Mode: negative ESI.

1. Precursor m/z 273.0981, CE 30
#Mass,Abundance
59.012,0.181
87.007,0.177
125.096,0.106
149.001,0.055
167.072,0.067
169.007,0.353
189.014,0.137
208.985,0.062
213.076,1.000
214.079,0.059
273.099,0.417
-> Ion formula C12H17O7-; adduct and structure open. Retention 453 s.
Peaks:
- m/z 59.012 C2H3O2-
- m/z 87.007 C3H3O3- (C9H14O4 lost)
- m/z 125.096 C8H13O- (C4H4O6 lost)
- m/z 213.076 C10H13O5- (C2H4O2 lost)
- m/z 273.099 precursor

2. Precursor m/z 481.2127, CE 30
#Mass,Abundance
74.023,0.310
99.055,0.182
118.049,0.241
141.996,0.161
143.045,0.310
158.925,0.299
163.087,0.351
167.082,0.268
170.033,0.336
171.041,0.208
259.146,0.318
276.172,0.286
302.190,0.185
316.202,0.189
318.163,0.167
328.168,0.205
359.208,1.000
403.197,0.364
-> Likely formula C22H34N4O6S ([M-H]-, ion C22H33N4O6S-). Likely class: Polypeptides. Retention 460 s.
Peaks:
- m/z 74.023 C2H4NO2-
- m/z 99.055 C4H7N2O-
- m/z 118.049 C4H8NO3-
- m/z 141.996 C5H4NO2S-
- m/z 143.045 C5H7N2O3-
- m/z 163.087 C9H11N2O-
- m/z 167.082 C8H11N2O2-
- m/z 259.146 C12H23N2O2S-
- m/z 276.172 C12H26N3O2S-
- m/z 318.163 C17H24N3OS- (C5H9NO5 lost)
- m/z 328.168 C15H26N3O3S- (C7H7NO3 lost)
- m/z 359.208 C21H29NO4-•
Possible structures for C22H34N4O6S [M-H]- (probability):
- CCC(C)C(NC(=O)C(N)Cc1ccccc1)C(=O)NC(CS)C(=O)NC(C(=O)O)C(C)O (in silico) (6%)
- CC(C)CC(NC(=O)C(N)Cc1ccccc1)C(=O)NC(CS)C(=O)NC(C(=O)O)C(C)O (in silico) (5%)
- none of these (89%)

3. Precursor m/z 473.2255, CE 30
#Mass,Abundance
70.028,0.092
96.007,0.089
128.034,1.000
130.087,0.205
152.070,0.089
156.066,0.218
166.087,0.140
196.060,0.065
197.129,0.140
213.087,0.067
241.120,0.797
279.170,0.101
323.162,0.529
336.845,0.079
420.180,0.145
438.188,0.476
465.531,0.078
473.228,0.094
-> Likely formula C20H34N4O9 ([M-H]-, ion C20H33N4O9-). Likely class: Polypeptides. Retention 491 s.
Peaks:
- m/z 128.034 C5H6NO3-
- m/z 130.087 C6H12NO2-
- m/z 152.070 C8H10NO2-
- m/z 156.066 C7H10NO3-
- m/z 166.087 C9H12NO2-
- m/z 196.060 C9H10NO4-
- m/z 213.087 C9H13N2O4-
- m/z 241.120 C14H15N3O-•
- m/z 279.170 C15H23N2O3- (C5H10N2O6 lost)
- m/z 323.162 C19H21N3O2-•

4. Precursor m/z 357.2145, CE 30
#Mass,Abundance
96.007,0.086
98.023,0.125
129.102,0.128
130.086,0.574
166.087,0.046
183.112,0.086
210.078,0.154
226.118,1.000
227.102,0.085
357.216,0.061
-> Ion formula C16H29N4O5-; adduct and structure open. Retention 512 s.
Peaks:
- m/z 129.102 C6H13N2O-
- m/z 130.086 C6H12NO2-
- m/z 166.087 C9H12NO2- (C7H17N3O3 lost)
- m/z 183.112 C9H15N2O2- (C7H14N2O3 lost)
- m/z 210.078 C13H10N2O-•
- m/z 226.118 C10H16N3O3- (C6H13NO2 lost)
- m/z 227.102 C10H15N2O4- (C6H14N2O lost)

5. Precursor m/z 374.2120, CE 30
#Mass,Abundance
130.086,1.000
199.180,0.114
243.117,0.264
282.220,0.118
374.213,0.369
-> Ion formula C17H32N3O4S-; adduct and structure open. Likely class: Carboxylic acids and derivatives. Retention 537 s.
Peaks:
- m/z 130.086 C6H12NO2-
- m/z 199.180 C11H23N2O- (C6H9NO3S lost)
- m/z 374.213 precursor

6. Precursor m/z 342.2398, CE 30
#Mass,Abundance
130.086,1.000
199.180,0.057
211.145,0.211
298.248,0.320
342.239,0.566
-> Ion formula C17H32N3O4-; adduct and structure open. Likely class: Polypeptides. Retention 522 s.
Peaks:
- m/z 130.086 C6H12NO2-
- m/z 199.180 C11H23N2O- (C6H9NO3 lost)
- m/z 298.248 C16H32N3O2- (CO2 lost)
- m/z 342.239 precursor

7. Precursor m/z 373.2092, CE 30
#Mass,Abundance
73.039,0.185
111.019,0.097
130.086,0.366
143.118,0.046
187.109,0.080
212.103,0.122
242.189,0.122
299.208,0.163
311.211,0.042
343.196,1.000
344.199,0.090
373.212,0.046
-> Likely formula C16H30N4O6 ([M-H]-, ion C16H29N4O6-). Retention 465 s.
Peaks:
- m/z 111.019 C4H3N2O2-
- m/z 130.086 C6H12NO2-
- m/z 143.118 C7H15N2O-
- m/z 212.103 C9H14N3O3- (C7H15NO3 lost)
- m/z 343.196 C15H27N4O5- (CH2O lost)

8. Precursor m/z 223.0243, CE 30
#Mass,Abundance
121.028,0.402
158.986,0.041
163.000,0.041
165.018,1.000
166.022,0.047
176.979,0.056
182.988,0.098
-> Likely formula C10H8O6 ([M-H]-, ion C10H7O6-). Retention 501 s.
Peaks:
- m/z 121.028 C7H5O2- (C3H2O4 lost)
- m/z 165.018 C8H5O4- (C2H2O2 lost)
Possible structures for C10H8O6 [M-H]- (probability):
- 4-(carboxymethoxycarbonyl)benzoic acid, O=C(O)COC(=O)c1ccc(C(=O)O)cc1 (in silico) (8%)
- O=C1OCC(O)(O)OC(=O)c2ccc1cc2 (8%)
- 3-(carboxymethoxycarbonyl)benzoic acid, O=C(O)COC(=O)c1cccc(C(=O)O)c1 (8%)
- O=C1OC(O)C(O)OC(=O)c2ccc1cc2 (5%)
- none of these (71%)

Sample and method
Species: Homo sapiens
Instrument: Agilent 6545 QTOF
Extract: 80% methanol
Strain: MDA-MB-231
Material: breast cancer cells
Genotype: control (empty vector)
Run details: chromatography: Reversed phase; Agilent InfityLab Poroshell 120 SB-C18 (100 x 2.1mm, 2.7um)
Title: Transcriptional regulation of amino acid metabolism by KDM2B
